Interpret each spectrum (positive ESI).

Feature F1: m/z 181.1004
96.995[123]
120.048[98] "C4H10NOS+ (C2H7NO lost)"
138.058[57] "C4H12NO2S+ (C2H5N lost)"
145.079[209] "C6H13N2S+ (2 H2O lost)"
146.063[999] "C6H12NOS+ (H2O + NH3 lost)"
163.090[54] "C6H15N2OS+ (H2O lost)"
164.074[861] "C6H14NO2S+ (NH3 lost)"
181.100[239] "C6H17N2O2S+ precursor"
Result: C6H17N2O2S+; most likely C6H16N2O2S as [M+H]+. No structure assigned. (p = 0.77). Elutes at 0.5 min.

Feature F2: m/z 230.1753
84.960[185]
102.970[43]
112.112[133] "C7H14N+ (C5H10O3 lost)"
130.123[999] "C7H16NO+ (C5H8O2 lost)"
156.102[45] "C8H14NO2+ (C4H10O lost)"
174.113[439] "C8H16NO3+ (C4H8 lost)"
195.102[51]
198.149[41]
206.921[46]
213.112[56]
224.933[183]
230.174[167] "C12H24NO3+ precursor"
Result: Formula C12H23NO3, ion [M+H]+. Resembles Icaridin (CCC(C)OC(=O)N1CCCCC1CCO) but not peak for peak; possibly an isomer. Elutes at 0.6 min.

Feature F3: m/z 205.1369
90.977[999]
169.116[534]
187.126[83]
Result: Not annotated. Elutes at 0.6 min.

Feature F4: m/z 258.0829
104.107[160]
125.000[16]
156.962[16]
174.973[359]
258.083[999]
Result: Not annotated. Elutes at 0.6 min.

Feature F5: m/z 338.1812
82.065[86] "C5H8N+"
83.049[75] "C5H7O+"
84.045[188] "C4H6NO+"
85.029[124] "C4H5O2+"
86.060[75] "C4H8NO+"
87.044[226] "C4H7O2+"
88.076[157] "C4H10NO+"
94.065[56] "C6H8N+"
98.060[243] "C5H8NO+"
99.044[72] "C5H7O2+"
100.076[85] "C5H10NO+"
101.060[68] "C5H9O2+"
102.055[74] "C4H8NO2+"
110.060[94] "C6H8NO+"
111.044[68] "C6H7O2+"
112.076[84] "C6H10NO+"
114.091[66] "C6H12NO+"
116.071[109] "C5H10NO2+"
118.086[151] "C5H12NO2+"
121.029[84] "C7H5O2+"
126.055[64] "C6H8NO2+"
126.091[56] "C7H12NO+"
127.039[63] "C6H7O3+"
128.071[137] "C6H10NO2+"
130.086[602] "C6H12NO2+"
139.039[60] "C7H7O3+ (C7H21NO5 lost)"
142.086[129] "C7H12NO2+ (C7H16O6 lost)"
144.102[196] "C7H14NO2+ (C7H14O6 lost)"
146.081[479] "C6H12NO3+ (C8H16O5 lost)"
160.097[849] "C7H14NO3+ (C7H14O5 lost)"
174.113[108] "C8H16NO3+ (C6H12O5 lost)"
181.050[67] "C9H9O4+ (C5H19NO4 lost)"
204.123[110] "C9H18NO4+ (C5H10O4 lost)"
274.129[75] "C12H20NO6+ (C2H8O2 lost)"
288.147[190]
306.155[999] "C13H24NO7+ (CH4O lost)"
Result: C14H28NO8+; most likely C14H27NO8 as [M+H]+. No structure assigned. Class: Organooxygen compounds. (p = 0.98). Elutes at 0.7 min.

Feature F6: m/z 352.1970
82.065[97] "C5H8N+"
83.049[215] "C5H7O+"
84.045[181] "C4H6NO+"
85.029[272] "C4H5O2+"
86.060[139] "C4H8NO+"
87.044[218] "C4H7O2+"
88.076[344] "C4H10NO+"
97.029[184] "C5H5O2+"
97.065[96] "C6H9O+"
98.060[315] "C5H8NO+"
99.044[149] "C5H7O2+"
100.076[122] "C5H10NO+"
101.060[168] "C5H9O2+"
102.055[102] "C4H8NO2+"
110.060[128] "C6H8NO+"
111.044[178] "C6H7O2+"
112.076[193] "C6H10NO+"
113.060[115] "C6H9O2+"
114.091[94] "C6H12NO+"
115.039[176] "C5H7O3+"
116.071[103] "C5H10NO2+"
118.086[294] "C5H12NO2+"
126.055[142] "C6H8NO2+"
128.071[189] "C6H10NO2+"
129.055[88] "C6H9O3+"
130.086[126] "C6H12NO2+"
132.102[106] "C6H14NO2+"
142.086[242] "C7H12NO2+"
144.102[332] "C7H14NO2+"
146.081[89] "C6H12NO3+"
160.097[999] "C7H14NO3+ (C8H16O5 lost)"
170.081[131] "C8H12NO3+ (C7H18O5 lost)"
174.113[807] "C8H16NO3+ (C7H14O5 lost)"
188.092[99] "C8H14NO4+ (C7H16O4 lost)"
320.171[500] "C14H26NO7+ (CH4O lost)"
334.130[99]
Result: C15H30NO8+; most likely C15H29NO8 as [M+H]+. No structure assigned. Class: Organooxygen compounds. (p = 0.96). Elutes at 0.7 min.

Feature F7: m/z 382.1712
83.049[135] "C5H7O+"
84.045[229] "C4H6NO+"
85.029[155] "C4H5O2+"
87.044[100] "C4H7O2+"
88.076[62] "C4H10NO+"
96.045[110] "C5H6NO+"
97.029[168] "C5H5O2+"
98.060[213] "C5H8NO+"
99.044[84] "C5H7O2+"
100.076[64] "C5H10NO+"
101.060[72] "C5H9O2+"
110.060[103] "C6H8NO+"
111.044[210] "C6H7O2+"
114.055[63] "C5H8NO2+"
126.055[689] "C6H8NO2+"
127.039[112] "C6H7O3+"
128.071[148] "C6H10NO2+"
129.055[73] "C6H9O3+"
138.055[999] "C7H8NO2+"
144.066[400] "C6H10NO3+"
146.081[92] "C6H12NO3+"
154.050[67] "C7H8NO3+"
160.097[109] "C7H14NO3+"
168.066[344] "C8H10NO3+"
170.081[220] "C8H12NO3+"
172.061[67] "C7H10NO4+"
174.113[127] "C8H16NO3+"
186.076[494] "C8H12NO4+ (C7H16O6 lost)"
188.092[160] "C8H14NO4+ (C7H14O6 lost)"
188.128[63] "C9H18NO3+ (C6H10O7 lost)"
204.087[719] "C8H14NO5+ (C7H14O5 lost)"
218.102[66] "C9H16NO5+ (C6H12O5 lost)"
332.134[60] "C14H22NO8+ (CH6O2 lost)"
350.142[72]
364.144[60]
365.134[75]
Result: C15H28NO10+; most likely C15H27NO10 as [M+H]+. No structure assigned. Class: Organooxygen compounds. (p = 0.96). Elutes at 0.7 min.

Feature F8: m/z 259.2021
100.112[859] "C6H14N+ (C7H13NO3 lost)"
111.044[81] "C6H7O2+ (C7H20N2O lost)"
114.091[103] "C6H12NO+ (C7H15NO2 lost)"
117.139[80] "C6H17N2+ (C7H10O3 lost)"
209.165[200] "C12H21N2O+ (CH6O2 lost)"
210.149[54] "C12H20NO2+ (CH7NO lost)"
227.176[94] "C12H23N2O2+ (CH4O lost)"
259.202[999] "C13H27N2O3+ precursor"
Result: C13H27N2O3+; most likely C13H26N2O3 as [M+H]+. No structure assigned. (p = 0.97). Elutes at 0.7 min.
Ranked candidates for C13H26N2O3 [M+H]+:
  methyl 6-(6-aminohexylamino)-6-oxohexanoate, COC(=O)CCCCC(=O)NCCCCCCN (45%)
  7-(6-aminohexylamino)-7-oxoheptanoic acid, NCCCCCCNC(=O)CCCCCC(=O)O (18%)
  something else (37%)

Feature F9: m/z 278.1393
83.049[14] "C5H7O+ (C10H13NO3 lost)"
84.045[14] "C4H6NO+ (C11H14O3 lost)"
87.044[10] "C4H7O2+ (C11H13NO2 lost)"
95.049[10] "C6H7O+ (C9H13NO3 lost)"
98.060[16] "C5H8NO+ (C10H12O3 lost)"
102.092[12] "C5H12NO+ (C10H8O3 lost)"
110.060[13] "C6H8NO+ (C9H12O3 lost)"
111.044[15] "C6H7O2+ (C9H13NO2 lost)"
116.071[19] "C5H10NO2+ (C10H10O2 lost)"
125.060[10] "C7H9O2+ (C8H11NO2 lost)"
126.055[24] "C6H8NO2+ (C9H12O2 lost)"
128.070[12] "C6H10NO2+ (C9H10O2 lost)"
136.076[10] "C8H10NO+ (C7H10O3 lost)"
138.055[10] "C7H8NO2+ (C8H12O2 lost)"
140.070[10] "C7H10NO2+ (C8H10O2 lost)"
158.081[12] "C7H12NO3+ (C8H8O lost)"
160.112[14] "C11H14N+ (C4H6O4 lost)"
168.065[12] "C8H10NO3+ (C7H10O lost)"
190.086[10] "C11H12NO2+ (C4H8O2 lost)"
196.097[17] "C10H14NO3+ (C5H6O lost)"
204.101[14] "C12H14NO2+ (C3H6O2 lost)"
216.139[10] "C14H18NO+ (CH2O3 lost)"
218.118[26] "C13H16NO2+ (C2H4O2 lost)"
218.152[10]
228.085[11]
232.097[16] "C13H14NO3+ (C2H6O lost)"
232.133[21] "C14H18NO2+ (CH2O2 lost)"
234.148[16] "C14H20NO2+ (CO2 lost)"
236.128[12] "C13H18NO3+ (C2H2O lost)"
246.112[19] "C14H16NO3+ (CH4O lost)"
246.133[35]
260.092[36]
260.129[48] "C15H18NO3+ (H2O lost)"
260.166[30]
261.125[13]
278.140[999] "C15H20NO4+ precursor"
Result: Ion formula C15H20NO4+; adduct and structure open. (p = 1.00). Elutes at 0.8 min.

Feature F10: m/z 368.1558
83.049[208] "C5H7O+"
84.045[326] "C4H6NO+"
85.029[183] "C4H5O2+"
87.044[144] "C4H7O2+"
96.044[139] "C5H6NO+"
97.029[342] "C5H5O2+"
98.060[245] "C5H8NO+"
99.044[113] "C5H7O2+"
100.076[91] "C5H10NO+"
101.060[106] "C5H9O2+"
110.060[160] "C6H8NO+"
111.044[241] "C6H7O2+"
114.055[138] "C5H8NO2+"
115.039[124] "C5H7O3+"
126.055[914] "C6H8NO2+"
127.039[118] "C6H7O3+"
128.071[140] "C6H10NO2+"
129.055[103] "C6H9O3+"
138.055[999] "C7H8NO2+"
142.086[91] "C7H12NO2+"
144.066[481] "C6H10NO3+"
146.081[140] "C6H12NO3+"
154.050[94] "C7H8NO3+"
156.066[146] "C7H10NO3+"
160.097[255] "C7H14NO3+"
168.066[379] "C8H10NO3+"
170.081[145] "C8H12NO3+ (C6H14O7 lost)"
174.076[187] "C7H12NO4+ (C7H14O6 lost)"
174.113[215] "C8H16NO3+ (C6H10O7 lost)"
186.076[570] "C8H12NO4+ (C6H14O6 lost)"
188.092[103] "C8H14NO4+ (C6H12O6 lost)"
190.071[127] "C7H12NO5+ (C7H14O5 lost)"
190.108[250] "C8H16NO4+ (C6H10O6 lost)"
204.087[930] "C8H14NO5+ (C6H12O5 lost)"
350.141[146]
351.119[115]
Result: C14H26NO10+; most likely C14H25NO10 as [M+H]+. No structure assigned. (p = 0.94). Elutes at 0.8 min.

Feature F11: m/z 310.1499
83.049[57] "C5H7O+"
84.045[292] "C4H6NO+"
85.029[95] "C4H5O2+"
87.044[136] "C4H7O2+"
95.049[73] "C6H7O+"
97.028[97] "C5H5O2+"
98.060[110] "C5H8NO+"
99.044[68] "C5H7O2+"
102.055[168] "C4H8NO2+"
104.071[66] "C4H10NO2+"
111.044[83] "C6H7O2+ (C6H17NO6 lost)"
112.076[79] "C6H10NO+ (C6H14O7 lost)"
113.060[53] "C6H9O2+ (C6H15NO6 lost)"
115.039[61] "C5H7O3+ (C7H17NO5 lost)"
116.071[460] "C5H10NO2+ (C7H14O6 lost)"
127.039[78] "C6H7O3+ (C6H17NO5 lost)"
128.071[97] "C6H10NO2+ (C6H14O6 lost)"
130.086[150] "C6H12NO2+ (C6H12O6 lost)"
137.060[50] "C8H9O2+ (C4H15NO6 lost)"
139.039[69] "C7H7O3+ (C5H17NO5 lost)"
146.081[507] "C6H12NO3+ (C6H12O5 lost)"
158.081[53] "C7H12NO3+ (C5H12O5 lost)"
164.070[58] "C9H10NO2+ (C3H14O6 lost)"
165.055[237] "C9H9O3+ (C3H15NO5 lost)"
176.092[76] "C7H14NO4+ (C5H10O4 lost)"
210.076[56] "C10H12NO4+ (C2H12O4 lost)"
224.092[64] "C11H14NO4+ (CH10O4 lost)"
225.076[79] "C11H13O5+ (CH11NO3 lost)"
242.102[127] "C11H16NO5+ (CH8O3 lost)"
243.086[88] "C11H15O6+ (CH9NO2 lost)"
260.113[326] "C11H18NO6+ (CH6O2 lost)"
261.097[72] "C11H17O7+ (CH7NO lost)"
274.129[89] "C12H20NO6+ (2 H2O lost)"
278.124[999] "C11H20NO7+ (CH4O lost)"
292.139[271] "C12H22NO7+ (H2O lost)"
310.150[621] "C12H24NO8+ precursor"
Result: Ion formula C12H24NO8+; adduct and structure open. Class: Organooxygen compounds. (p = 1.00). Elutes at 0.9 min.

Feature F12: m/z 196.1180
75.044[431] "C3H7O2+ (C4H11NO3 lost)"
83.049[95] "C5H7O+ (C2H11NO4 lost)"
85.029[300] "C4H5O2+ (C3H13NO3 lost)"
87.044[999] "C4H7O2+ (C3H11NO3 lost)"
97.029[100] "C5H5O2+ (C2H13NO3 lost)"
99.044[175] "C5H7O2+ (C2H11NO3 lost)"
101.060[83] "C5H9O2+ (C2H9NO3 lost)"
111.044[70] "C6H7O2+ (CH11NO3 lost)"
115.039[88] "C5H7O3+ (C2H11NO2 lost)"
129.055[341] "C6H9O3+ (CH9NO2 lost)"
147.065[179] "C6H11O4+ (CH7NO lost)"
Result: Ion formula C7H18NO5+; adduct and structure open. Class: Organooxygen compounds. (p = 1.00). Elutes at 0.9 min.

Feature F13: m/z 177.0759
75.044[181] "C3H7O2+ (C4H6O3 lost)"
81.034[168] "C5H5O+ (C2H8O4 lost)"
83.049[41] "C5H7O+ (C2H6O4 lost)"
85.029[999] "C4H5O2+ (C3H8O3 lost)"
87.044[746] "C4H7O2+ (C3H6O3 lost)"
97.028[347] "C5H5O2+ (C2H8O3 lost)"
99.044[530] "C5H7O2+ (C2H6O3 lost)"
101.023[70] "C4H5O3+ (C3H8O2 lost)"
101.060[42] "C5H9O2+ (C2H4O3 lost)"
105.055[75] "C4H9O3+ (C3H4O2 lost)"
109.029[120] "C6H5O2+ (CH8O3 lost)"
111.044[86] "C6H7O2+ (CH6O3 lost)"
113.060[78] "C6H9O2+ (CH2O2 + H2O lost)"
115.039[45] "C5H7O3+ (C2H6O2 lost)"
127.039[399] "C6H7O3+ (CH6O2 lost)"
129.055[45] "C6H9O3+ (CH4O2 lost)"
141.055[45] "C7H9O3+ (2 H2O lost)"
145.050[43] "C6H9O4+ (CH4O lost)"
149.023[353]
159.065[46] "C7H11O4+ (H2O lost)"
Result: Ion formula C7H13O5+; adduct and structure open. Possibly formed in the source. (p = 1.00). Elutes at 0.9 min.

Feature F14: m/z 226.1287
75.044[140] "C3H7O2+ (C5H13NO4 lost)"
81.034[140] "C5H5O+ (C3H15NO5 lost)"
85.029[899] "C4H5O2+ (C4H15NO4 lost)"
87.044[541] "C4H7O2+ (C4H13NO4 lost)"
97.029[347] "C5H5O2+ (C3H15NO4 lost)"
99.044[598] "C5H7O2+ (C3H13NO4 lost)"
105.055[192] "C4H9O3+ (C4H11NO3 lost)"
109.029[150] "C6H5O2+ (C2H15NO4 lost)"
111.044[114] "C6H7O2+ (C2H13NO4 lost)"
113.060[116] "C6H9O2+ (C2H11NO4 lost)"
115.039[65] "C5H7O3+ (C3H13NO3 lost)"
117.055[47] "C5H9O3+ (C3H11NO3 lost)"
127.039[999] "C6H7O3+ (C2H13NO3 lost)"
129.055[101] "C6H9O3+ (C2H11NO3 lost)"
141.055[285] "C7H9O3+ (CH11NO3 lost)"
145.050[458] "C6H9O4+ (C2H11NO2 lost)"
159.065[796] "C7H11O4+ (CH9NO2 lost)"
177.076[565] "C7H13O5+ (CH7NO lost)"
Result: C8H20NO6+; most likely C8H16O6 as [M+NH4]+. No structure assigned. (p = 1.00). Elutes at 0.9 min.

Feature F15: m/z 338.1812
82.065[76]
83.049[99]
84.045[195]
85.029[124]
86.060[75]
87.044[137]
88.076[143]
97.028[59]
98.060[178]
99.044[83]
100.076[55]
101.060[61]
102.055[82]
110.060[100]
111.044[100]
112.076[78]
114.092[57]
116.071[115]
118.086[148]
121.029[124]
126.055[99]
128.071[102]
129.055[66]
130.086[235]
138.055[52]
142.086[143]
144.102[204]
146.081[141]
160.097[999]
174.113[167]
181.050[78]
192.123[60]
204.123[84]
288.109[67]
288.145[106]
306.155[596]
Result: Unassigned. Elutes at 0.9 min.

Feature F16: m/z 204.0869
84.045[377] "C4H6NO+ (C4H8O4 lost)"
96.044[110] "C5H6NO+ (C3H8O4 lost)"
97.028[89] "C5H5O2+ (C3H9NO3 lost)"
98.060[117] "C5H8NO+ (C3H6O4 lost)"
109.028[40] "C6H5O2+ (C2H9NO3 lost)"
114.055[43] "C5H8NO2+ (C3H6O3 lost)"
126.055[729] "C6H8NO2+ (C2H6O3 lost)"
127.039[43] "C6H7O3+ (C2H7NO2 lost)"
138.055[999] "C7H8NO2+ (CH6O3 lost)"
142.086[272] "C7H12NO2+ (CH2O3 lost)"
144.066[384] "C6H10NO3+ (C2H4O2 lost)"
168.066[137] "C8H10NO3+ (2 H2O lost)"
186.076[100] "C8H12NO4+ (H2O lost)"
204.086[73] "C8H14NO5+ precursor"
Result: Ion formula C8H14NO5+; adduct and structure open. Class: Organooxygen compounds. Possibly formed in the source. (p = 1.00). Elutes at 0.9 min.

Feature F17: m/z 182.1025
85.029[207] "C4H5O2+ (C2H11NO3 lost)"
87.044[74] "C4H7O2+ (C2H9NO3 lost)"
97.029[96] "C5H5O2+ (CH11NO3 lost)"
103.039[65] "C4H7O3+ (C2H9NO2 lost)"
115.039[363] "C5H7O3+ (CH9NO2 lost)"
132.066[46]
133.050[999] "C5H9O4+ (CH7NO lost)"
136.076[58]
164.071[62]
164.107[47]
Result: C6H16NO5+; most likely C6H12O5 as [M+NH4]+. No structure assigned. (p = 0.97). Elutes at 1.0 min.
Ranked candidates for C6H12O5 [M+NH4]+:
  Methyl alpha-arabinofuranoside, COC1OC(CO)C(O)C1O (23%)
  COC1OCC(O)C(O)C1O (21%)
  2-(hydroxymethyl)-2-methoxyoxolane-3,4-diol, COC1(CO)OCC(O)C1O (3%)
  4-(hydroxymethyl)-2-methoxyoxolane-3,4-diol, COC1OCC(O)(CO)C1O (in silico) (3%)
  something else (50%)

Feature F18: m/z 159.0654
75.044[76] "C3H7O2+ (C4H4O2 lost)"
81.034[380] "C5H5O+ (C2H6O3 lost)"
83.013[59] "C4H3O2+ (C3H8O2 lost)"
83.049[85] "C5H7O+ (C2H4O3 lost)"
85.029[999] "C4H5O2+ (C3H6O2 lost)"
85.065[75] "C5H9O+ (C2H2O3 lost)"
87.044[46] "C4H7O2+ (C3H4O2 lost)"
97.028[269] "C5H5O2+ (C2H6O2 lost)"
99.044[589] "C5H7O2+ (C2H4O2 lost)"
109.028[217] "C6H5O2+ (CH6O2 lost)"
111.044[93] "C6H7O2+ (CH4O2 lost)"
113.060[163] "C6H9O2+ (CH2O2 lost)"
127.039[303] "C6H7O3+ (CH4O lost)"
128.951[58]
141.055[50] "C7H9O3+ (H2O lost)"
159.067[129] "C7H11O4+ precursor"
Result: Ion formula C7H11O4+; adduct and structure open. Possibly formed in the source. (p = 1.00). Elutes at 1.0 min.

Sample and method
Source given for the study: environmental samples
Acquired on: Q Exactive
Preparation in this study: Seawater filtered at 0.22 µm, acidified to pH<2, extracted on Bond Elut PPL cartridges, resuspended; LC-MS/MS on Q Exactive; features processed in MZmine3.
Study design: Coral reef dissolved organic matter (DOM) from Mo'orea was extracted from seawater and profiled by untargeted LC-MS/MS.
Setting: coral reef, Mo'orea
Material: seawater DOM (PPL extract)
Method: Q Exactive LC-MS/MS, PPL extract
Title: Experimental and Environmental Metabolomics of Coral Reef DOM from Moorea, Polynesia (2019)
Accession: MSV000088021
